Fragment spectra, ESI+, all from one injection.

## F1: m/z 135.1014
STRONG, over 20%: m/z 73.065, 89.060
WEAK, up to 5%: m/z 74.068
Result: The ion is C6H15O3+. Class: Organooxygen compounds. tR 533 s.
Assigned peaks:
- 73.065 = C4H9O+
- 89.060 = C4H9O2+

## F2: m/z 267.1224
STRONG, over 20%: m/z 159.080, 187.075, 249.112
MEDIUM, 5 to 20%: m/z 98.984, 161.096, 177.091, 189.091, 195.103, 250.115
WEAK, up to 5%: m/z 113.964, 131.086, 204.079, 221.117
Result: Ion C14H19O5+, likely [M+H]+ of C14H18O5; structure open. tR 514 s.
Assigned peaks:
- 131.086 = C10H11+
- 159.080 = C11H11O+
- 161.096 = C11H13O+
- 177.091 = C11H13O2+
- 187.075 = C12H11O2+
- 189.091 = C12H13O2+
- 221.117 = C13H17O3+
- 249.112 = C14H17O4+

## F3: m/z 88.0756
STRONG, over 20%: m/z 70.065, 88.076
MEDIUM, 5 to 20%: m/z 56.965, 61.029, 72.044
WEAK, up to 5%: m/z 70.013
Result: Ion C4H10NO+, likely [M+H]+ of C4H9NO; structure open. tR 496 s.
Candidates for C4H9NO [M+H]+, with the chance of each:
- 19% Dimethylacetamide, CC(=O)N(C)C
- 11% Butyramide, CCCC(N)=O
- 10% 2-(1-Aziridinyl)ethanol, OCCN1CC1
- 7% Isobutyramide, CC(C)C(N)=O
- 3% N-ethylacetamide, CCNC(C)=O
- 50% something else
Assigned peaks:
- 70.065 = C4H8N+
- 72.044 = C3H6NO+
- 88.076 = precursor

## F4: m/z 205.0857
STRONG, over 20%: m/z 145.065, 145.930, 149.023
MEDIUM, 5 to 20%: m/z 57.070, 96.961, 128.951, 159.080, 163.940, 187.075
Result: The ion is C12H13O3+. tR 500 s.
Assigned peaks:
- 57.070 = C4H9+
- 145.065 = C10H9O+
- 149.023 = C8H5O3+
- 159.080 = C11H11O+
- 187.075 = C12H11O2+

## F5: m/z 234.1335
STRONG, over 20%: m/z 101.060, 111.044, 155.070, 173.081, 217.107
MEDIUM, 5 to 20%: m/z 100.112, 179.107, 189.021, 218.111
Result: The ion is C10H20NO5+. tR 516 s.
Assigned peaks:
- 101.060 = C5H9O2+
- 111.044 = C6H7O2+
- 155.070 = C8H11O3+
- 173.081 = C8H13O4+
- 217.107 = C10H17O5+

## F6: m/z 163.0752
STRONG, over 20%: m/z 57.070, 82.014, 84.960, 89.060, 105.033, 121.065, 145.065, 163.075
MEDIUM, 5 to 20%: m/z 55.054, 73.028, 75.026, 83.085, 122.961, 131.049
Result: The ion is C10H11O2+. tR 519 s.
Assigned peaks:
- 55.054 = C4H7+
- 73.028 = C3H5O2+
- 105.033 = C7H5O+
- 121.065 = C8H9O+
- 131.049 = C9H7O+
- 145.065 = C10H9O+
- 163.075 = precursor

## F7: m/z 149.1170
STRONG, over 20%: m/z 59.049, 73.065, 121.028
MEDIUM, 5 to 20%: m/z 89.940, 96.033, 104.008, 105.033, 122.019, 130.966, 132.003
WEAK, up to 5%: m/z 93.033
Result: Ion C7H17O3+, likely [M+H]+ of C7H16O3; structure open. Class: Organooxygen compounds. tR 495 s.
Candidates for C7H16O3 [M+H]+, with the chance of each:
- 8% 1-(1-methoxypropan-2-yloxy)propan-2-ol, COCC(C)OCC(C)O
- 3% 2-(2-methoxypropoxy)propan-1-ol, COC(C)COC(C)CO
- 3% 1-(2-methoxypropoxy)propan-2-ol, COC(C)COCC(C)O
- 86% something else
Assigned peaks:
- 59.049 = C3H7O+
- 73.065 = C4H9O+

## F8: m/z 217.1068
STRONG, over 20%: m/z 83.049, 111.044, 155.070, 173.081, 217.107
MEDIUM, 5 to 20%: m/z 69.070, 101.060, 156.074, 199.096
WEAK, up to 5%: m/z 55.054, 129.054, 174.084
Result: The ion is C10H17O5+. tR 517 s.
Assigned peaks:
- 55.054 = C4H7+
- 69.070 = C5H9+
- 83.049 = C5H7O+
- 101.060 = C5H9O2+
- 111.044 = C6H7O2+
- 129.054 = C6H9O3+
- 155.070 = C8H11O3+
- 173.081 = C8H13O4+
- 199.096 = C10H15O4+
- 217.107 = precursor

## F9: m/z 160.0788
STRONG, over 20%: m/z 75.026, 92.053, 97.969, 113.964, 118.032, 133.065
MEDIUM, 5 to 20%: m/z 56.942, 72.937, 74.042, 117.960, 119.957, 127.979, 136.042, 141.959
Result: Unknown. tR 516 s.

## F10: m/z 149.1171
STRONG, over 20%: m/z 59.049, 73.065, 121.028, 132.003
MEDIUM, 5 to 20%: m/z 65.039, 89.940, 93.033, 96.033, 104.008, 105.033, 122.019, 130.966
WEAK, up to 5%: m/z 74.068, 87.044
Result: Ion C7H17O3+, likely [M+H]+ of C7H16O3; structure open. Class: Organooxygen compounds. tR 508 s.
Assigned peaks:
- 59.049 = C3H7O+
- 65.039 = C5H5+
- 73.065 = C4H9O+
- 87.044 = C4H7O2+

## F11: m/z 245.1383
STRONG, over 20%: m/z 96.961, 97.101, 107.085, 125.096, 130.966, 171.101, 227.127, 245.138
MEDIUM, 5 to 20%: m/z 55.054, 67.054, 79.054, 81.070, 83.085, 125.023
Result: The ion is C12H21O5+. tR 533 s.
Assigned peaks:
- 55.054 = C4H7+
- 67.054 = C5H7+
- 79.054 = C6H7+
- 81.070 = C6H9+
- 83.085 = C6H11+
- 97.101 = C7H13+
- 107.085 = C8H11+
- 125.023 = C6H5O3+
- 125.096 = C8H13O+
- 171.101 = C9H15O3+
- 227.127 = C12H19O4+
- 245.138 = precursor

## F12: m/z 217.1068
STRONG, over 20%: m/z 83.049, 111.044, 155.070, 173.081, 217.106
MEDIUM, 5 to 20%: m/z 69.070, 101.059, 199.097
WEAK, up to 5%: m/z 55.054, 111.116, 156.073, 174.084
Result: The ion is C10H17O5+. tR 527 s.
Assigned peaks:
- 55.054 = C4H7+
- 69.070 = C5H9+
- 83.049 = C5H7O+
- 101.059 = C5H9O2+
- 111.044 = C6H7O2+
- 111.116 = C8H15+
- 155.070 = C8H11O3+
- 173.081 = C8H13O4+
- 199.097 = C10H15O4+
- 217.106 = precursor

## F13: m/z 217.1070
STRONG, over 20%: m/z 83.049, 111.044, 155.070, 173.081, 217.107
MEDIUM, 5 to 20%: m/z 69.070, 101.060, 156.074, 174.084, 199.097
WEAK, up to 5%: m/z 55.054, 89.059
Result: The ion is C10H17O5+. tR 485 s.
Assigned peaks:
- 55.054 = C4H7+
- 69.070 = C5H9+
- 83.049 = C5H7O+
- 89.059 = C4H9O2+
- 101.060 = C5H9O2+
- 111.044 = C6H7O2+
- 155.070 = C8H11O3+
- 173.081 = C8H13O4+
- 199.097 = C10H15O4+
- 217.107 = precursor

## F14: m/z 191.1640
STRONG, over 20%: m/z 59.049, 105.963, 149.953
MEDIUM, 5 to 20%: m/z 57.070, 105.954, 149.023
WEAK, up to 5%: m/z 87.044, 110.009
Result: Ion C10H23O3+, likely [M+H]+ of C10H22O3; structure open. Class: Organooxygen compounds. tR 533 s.
Candidates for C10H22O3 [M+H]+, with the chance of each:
- 20% 1-(1-butoxypropan-2-yloxy)propan-2-ol, CCCCOCC(C)OCC(C)O
- 4% 2-(2-butoxypropoxy)propan-1-ol, CCCCOC(C)COC(C)CO
- 76% something else
Assigned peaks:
- 57.070 = C4H9+
- 59.049 = C3H7O+
- 87.044 = C4H7O2+

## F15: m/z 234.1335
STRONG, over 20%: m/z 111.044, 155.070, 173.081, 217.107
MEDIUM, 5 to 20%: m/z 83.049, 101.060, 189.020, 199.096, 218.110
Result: The ion is C10H20NO5+. tR 505 s.
Assigned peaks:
- 83.049 = C5H7O+
- 101.060 = C5H9O2+
- 111.044 = C6H7O2+
- 155.070 = C8H11O3+
- 173.081 = C8H13O4+
- 199.096 = C10H15O4+
- 217.107 = C10H17O5+

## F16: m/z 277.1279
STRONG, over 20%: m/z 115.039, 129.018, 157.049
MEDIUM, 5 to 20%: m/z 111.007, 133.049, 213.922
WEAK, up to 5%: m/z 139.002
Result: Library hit: Triethyl citrate; C12H20O7; [M+H]+; CCOC(=O)CC(O)(CC(=O)OCC)C(=O)OCC. A positional isomer or stereoisomer could give the same spectrum. Class: Organic acids and derivatives > Carboxylic acids and derivatives. tR 496 s.
Assigned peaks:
- 111.007 = C5H3O3+
- 115.039 = C5H7O3+
- 129.018 = C5H5O4+
- 133.049 = C5H9O4+
- 157.049 = C7H9O4+

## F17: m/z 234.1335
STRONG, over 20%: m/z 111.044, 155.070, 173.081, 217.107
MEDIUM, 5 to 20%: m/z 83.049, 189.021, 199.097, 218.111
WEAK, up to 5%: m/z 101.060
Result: The ion is C10H20NO5+. tR 493 s.
Assigned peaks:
- 83.049 = C5H7O+
- 101.060 = C5H9O2+
- 111.044 = C6H7O2+
- 155.070 = C8H11O3+
- 173.081 = C8H13O4+
- 217.107 = C10H17O5+

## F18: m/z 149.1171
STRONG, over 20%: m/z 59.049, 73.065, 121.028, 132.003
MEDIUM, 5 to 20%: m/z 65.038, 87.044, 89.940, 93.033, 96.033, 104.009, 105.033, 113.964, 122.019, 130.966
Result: Ion C7H17O3+, likely [M+H]+ of C7H16O3; structure open. Class: Organooxygen compounds. tR 484 s.
Assigned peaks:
- 59.049 = C3H7O+
- 65.038 = C5H5+
- 73.065 = C4H9O+
- 87.044 = C4H7O2+

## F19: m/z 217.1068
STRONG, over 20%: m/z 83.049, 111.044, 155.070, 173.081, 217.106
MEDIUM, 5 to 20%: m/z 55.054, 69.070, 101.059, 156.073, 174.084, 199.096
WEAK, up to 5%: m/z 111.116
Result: The ion is C10H17O5+. tR 496 s.
Assigned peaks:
- 55.054 = C4H7+
- 69.070 = C5H9+
- 83.049 = C5H7O+
- 101.059 = C5H9O2+
- 111.044 = C6H7O2+
- 111.116 = C8H15+
- 155.070 = C8H11O3+
- 173.081 = C8H13O4+
- 199.096 = C10H15O4+
- 217.106 = precursor

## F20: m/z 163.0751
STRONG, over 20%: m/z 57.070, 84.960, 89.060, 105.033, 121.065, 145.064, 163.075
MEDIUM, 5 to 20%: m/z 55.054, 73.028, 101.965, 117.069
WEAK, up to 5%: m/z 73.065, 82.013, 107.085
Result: Ion C10H11O2+, likely [M+H]+ of C10H10O2; structure open. tR 497 s.
Candidates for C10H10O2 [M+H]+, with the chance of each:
- 38% Benzoylacetone, CC(=O)CC(=O)c1ccccc1
- 9% 1-(7-methoxycyclohepta-1,3,4,6-tetraen-1-yl)ethanone, COC1=CC=C=CC=C1C(C)=O
- 7% 3-hydroxy-1-phenylbut-3-en-1-one, C=C(O)CC(=O)c1ccccc1
- 46% something else
Assigned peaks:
- 55.054 = C4H7+
- 73.028 = C3H5O2+
- 105.033 = C7H5O+
- 107.085 = C8H11+
- 117.069 = C9H9+
- 121.065 = C8H9O+
- 145.064 = C10H9O+
- 163.075 = precursor

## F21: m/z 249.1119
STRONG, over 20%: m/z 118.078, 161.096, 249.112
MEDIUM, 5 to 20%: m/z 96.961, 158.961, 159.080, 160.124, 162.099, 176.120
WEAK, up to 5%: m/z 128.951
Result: The ion is C14H17O4+. tR 497 s.
Assigned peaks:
- 118.078 = C9H10+•
- 159.080 = C11H11O+
- 161.096 = C11H13O+
- 249.112 = precursor

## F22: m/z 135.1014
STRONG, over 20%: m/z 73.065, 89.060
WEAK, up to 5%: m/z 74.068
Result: The ion is C6H15O3+. Class: Organooxygen compounds. tR 523 s.
Assigned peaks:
- 73.065 = C4H9O+
- 89.060 = C4H9O2+

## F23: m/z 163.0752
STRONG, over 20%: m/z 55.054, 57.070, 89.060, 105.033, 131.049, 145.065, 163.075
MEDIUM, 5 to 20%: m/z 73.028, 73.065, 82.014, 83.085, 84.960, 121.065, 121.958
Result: The ion is C10H11O2+. tR 532 s.
Assigned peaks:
- 55.054 = C4H7+
- 73.028 = C3H5O2+
- 105.033 = C7H5O+
- 121.065 = C8H9O+
- 131.049 = C9H7O+
- 145.065 = C10H9O+
- 163.075 = precursor

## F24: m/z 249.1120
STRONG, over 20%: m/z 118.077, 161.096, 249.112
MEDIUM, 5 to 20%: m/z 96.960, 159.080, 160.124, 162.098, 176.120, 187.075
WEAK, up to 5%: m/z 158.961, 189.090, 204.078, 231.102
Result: The ion is C14H17O4+. tR 526 s.
Assigned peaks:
- 118.077 = C9H10+•
- 159.080 = C11H11O+
- 161.096 = C11H13O+
- 187.075 = C12H11O2+
- 189.090 = C12H13O2+
- 231.102 = C14H15O3+
- 249.112 = precursor

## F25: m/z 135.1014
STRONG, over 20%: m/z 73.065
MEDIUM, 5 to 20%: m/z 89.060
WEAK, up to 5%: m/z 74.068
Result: The ion is C6H15O3+. Class: Organooxygen compounds. tR 512 s.
Assigned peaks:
- 73.065 = C4H9O+
- 89.060 = C4H9O2+

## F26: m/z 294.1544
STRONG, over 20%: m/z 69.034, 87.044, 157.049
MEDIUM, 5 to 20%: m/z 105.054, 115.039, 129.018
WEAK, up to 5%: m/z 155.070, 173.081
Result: Ion C12H24NO7+, likely [M+NH4]+ of C12H20O7; structure open. tR 536 s.
Candidates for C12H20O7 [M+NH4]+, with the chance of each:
- 36% 3R-[3R-(3R-Hydroxybutyryloxy)-butyryloxy)buteric acid, CC(O)CC(=O)OC(C)CC(=O)OC(C)CC(=O)O
- 11% 2-[3-(4-hydroxybutanoyloxy)butanoyloxy]butanoic acid, CCC(OC(=O)CC(C)OC(=O)CCCO)C(=O)O
- 4% CCOC(=O)COC(=O)CC(C)OC(=O)CC(C)O
- 49% something else
Assigned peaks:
- 69.034 = C4H5O+
- 87.044 = C4H7O2+
- 105.054 = C4H9O3+
- 115.039 = C5H7O3+
- 129.018 = C5H5O4+
- 155.070 = C8H11O3+
- 157.049 = C7H9O4+
- 173.081 = C8H13O4+

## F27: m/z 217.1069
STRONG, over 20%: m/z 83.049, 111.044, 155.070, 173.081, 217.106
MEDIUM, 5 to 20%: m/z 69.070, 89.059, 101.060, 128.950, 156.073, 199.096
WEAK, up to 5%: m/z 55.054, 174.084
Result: The ion is C10H17O5+. tR 506 s.
Assigned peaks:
- 55.054 = C4H7+
- 69.070 = C5H9+
- 83.049 = C5H7O+
- 89.059 = C4H9O2+
- 101.060 = C5H9O2+
- 111.044 = C6H7O2+
- 155.070 = C8H11O3+
- 173.081 = C8H13O4+
- 199.096 = C10H15O4+
- 217.106 = precursor

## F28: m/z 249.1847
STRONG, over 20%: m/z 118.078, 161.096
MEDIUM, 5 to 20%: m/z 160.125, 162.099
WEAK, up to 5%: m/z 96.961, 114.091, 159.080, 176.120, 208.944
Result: The ion is C16H25O2+. Possibly formed in the source. tR 503 s.
Assigned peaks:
- 118.078 = C9H10+•
- 161.096 = C11H13O+

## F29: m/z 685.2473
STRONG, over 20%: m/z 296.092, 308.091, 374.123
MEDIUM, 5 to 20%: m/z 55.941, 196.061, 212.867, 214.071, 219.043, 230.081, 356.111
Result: Unassigned. tR 530 s.

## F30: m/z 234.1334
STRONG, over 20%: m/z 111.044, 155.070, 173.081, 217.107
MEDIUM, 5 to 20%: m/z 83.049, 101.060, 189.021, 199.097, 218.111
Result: The ion is C10H20NO5+. tR 527 s.
Assigned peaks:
- 83.049 = C5H7O+
- 101.060 = C5H9O2+
- 111.044 = C6H7O2+
- 155.070 = C8H11O3+
- 173.081 = C8H13O4+
- 199.097 = C10H15O4+
- 217.107 = C10H17O5+

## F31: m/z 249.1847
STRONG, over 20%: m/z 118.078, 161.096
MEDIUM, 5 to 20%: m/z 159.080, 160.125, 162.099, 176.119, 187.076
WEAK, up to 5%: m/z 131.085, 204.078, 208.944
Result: The ion is C16H25O2+. Possibly formed in the source. tR 527 s.
Assigned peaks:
- 118.078 = C9H10+•
- 131.085 = C10H11+
- 161.096 = C11H13O+

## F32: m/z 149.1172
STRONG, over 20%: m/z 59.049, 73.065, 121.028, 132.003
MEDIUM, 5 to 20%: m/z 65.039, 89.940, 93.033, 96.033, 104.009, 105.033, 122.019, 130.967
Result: Ion C7H17O3+, likely [M+H]+ of C7H16O3; structure open. Class: Organooxygen compounds. tR 520 s.
Candidates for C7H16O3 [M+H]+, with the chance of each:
- 8% 1-(1-methoxypropan-2-yloxy)propan-2-ol, COCC(C)OCC(C)O
- 3% 2-(2-methoxypropoxy)propan-1-ol, COC(C)COC(C)CO
- 3% 1-(2-methoxypropoxy)propan-2-ol, COC(C)COCC(C)O
- 86% something else
Assigned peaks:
- 59.049 = C3H7O+
- 65.039 = C5H5+
- 73.065 = C4H9O+

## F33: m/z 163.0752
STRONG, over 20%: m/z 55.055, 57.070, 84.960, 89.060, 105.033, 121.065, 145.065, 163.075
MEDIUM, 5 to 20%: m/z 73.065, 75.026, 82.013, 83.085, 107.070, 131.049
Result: The ion is C10H11O2+. tR 508 s.
Assigned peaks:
- 55.055 = C4H7+
- 105.033 = C7H5O+
- 121.065 = C8H9O+
- 131.049 = C9H7O+
- 145.065 = C10H9O+
- 163.075 = precursor

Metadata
Organisms in the study include: Aspergillaceae sp., Meruliaceae sp.
Mass spectrometer: Q Exactive Plus
Method: reverse phase LC-MS/MS, Q Exactive Plus
Extract: ethanol swab extract
Material: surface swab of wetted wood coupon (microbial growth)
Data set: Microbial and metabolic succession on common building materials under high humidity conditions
Keywords: metabolomics, built environment, wood
Repository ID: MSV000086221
